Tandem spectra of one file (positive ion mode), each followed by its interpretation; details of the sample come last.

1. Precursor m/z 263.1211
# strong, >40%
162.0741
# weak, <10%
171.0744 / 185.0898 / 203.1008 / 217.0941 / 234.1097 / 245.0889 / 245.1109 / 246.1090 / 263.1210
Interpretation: Ion formula C10H19N2O6+; adduct and structure open. Likely class: Carboxylic acids and derivatives. Confidence 0.95. RT = 1.4 min.
Peaks: 162.0741: C6H12NO4+ | 171.0744: C7H11N2O3+ (C3H8O3 lost) | 245.1109: C10H17N2O5+ (H2O lost) | 263.1210: C10H19N2O6+ precursor

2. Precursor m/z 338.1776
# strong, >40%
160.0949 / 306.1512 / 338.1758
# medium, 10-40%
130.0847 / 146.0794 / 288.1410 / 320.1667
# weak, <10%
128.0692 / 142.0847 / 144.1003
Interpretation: Ion formula C14H28NO8+; adduct and structure open. Likely class: Organooxygen compounds. Confidence 1.00. RT = 1.4 min.
Peaks: 128.0692: C6H10NO2+ | 130.0847: C6H12NO2+ | 142.0847: C7H12NO2+ | 144.1003: C7H14NO2+ | 146.0794: C6H12NO3+ | 160.0949: C7H14NO3+ | 288.1410: C13H22NO6+ (CH6O2 lost) | 306.1512: C13H24NO7+ (CH4O lost) | 320.1667: C14H26NO7+ (H2O lost) | 338.1758: C14H28NO8+ precursor

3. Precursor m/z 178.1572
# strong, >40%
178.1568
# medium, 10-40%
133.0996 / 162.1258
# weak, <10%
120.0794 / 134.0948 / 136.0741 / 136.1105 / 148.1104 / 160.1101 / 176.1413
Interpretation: C12H20N+; most likely C12H19N as [M+H]+. No structure assigned. Likely class: Benzene and substituted derivatives. Confidence 0.98. RT = 1.4 min.
Chance of each structure for C12H19N [M+H]+: 2,6-Diisopropylaniline, CC(C)c1cccc(C(C)C)c1N: 0.31 | not listed: 0.69
Peaks: 120.0794: C8H10N+ (C4H10 lost) | 133.0996: C10H13+ (C2H7N lost) | 134.0948: C9H12N+ (C3H8 lost) | 136.1105: C9H14N+ (C3H6 lost) | 148.1104: C10H14N+ (C2H6 lost) | 162.1258: C11H16N+ (CH4 lost) | 178.1568: C12H20N+ precursor

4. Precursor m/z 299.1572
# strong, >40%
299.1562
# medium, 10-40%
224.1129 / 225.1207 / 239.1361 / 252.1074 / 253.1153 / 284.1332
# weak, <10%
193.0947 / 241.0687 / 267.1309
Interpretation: C14H23N2O5+; most likely C14H22N2O5 as [M+H]+. No structure assigned. Likely class: Carboxylic acids and derivatives. Confidence 0.95. RT = 1.4 min.
Peaks: 193.0947: C10H13N2O2+ | 224.1129: C11H16N2O3+• | 225.1207: C11H17N2O3+ (C3H6O2 lost) | 239.1361: C12H19N2O3+ (C2H4O2 lost) | 252.1074: C12H16N2O4+• | 253.1153: C12H17N2O4+ (C2H6O lost) | 267.1309: C13H19N2O4+ (CH4O lost) | 284.1332: C13H20N2O5+• | 299.1562: C14H23N2O5+ precursor

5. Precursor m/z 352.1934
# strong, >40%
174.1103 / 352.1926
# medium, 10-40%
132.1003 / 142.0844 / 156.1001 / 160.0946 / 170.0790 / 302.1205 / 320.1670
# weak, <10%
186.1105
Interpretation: Ion formula C15H30NO8+; adduct and structure open. Confidence 0.99. RT = 1.4 min.
Peaks: 132.1003: C6H14NO2+ | 142.0844: C7H12NO2+ | 156.1001: C8H14NO2+ | 160.0946: C7H14NO3+ | 170.0790: C8H12NO3+ | 174.1103: C8H16NO3+ | 186.1105: C9H16NO3+ | 320.1670: C14H26NO7+ (CH4O lost) | 352.1926: C15H30NO8+ precursor

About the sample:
Mass spectrometer: Orbitrap Fusion
Preparation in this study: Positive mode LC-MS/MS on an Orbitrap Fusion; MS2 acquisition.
Sample metadata: method: positive mode, MS2, Orbitrap Fusion
Study: DOM Interlab-LCMS 2021 - lab20
Accession: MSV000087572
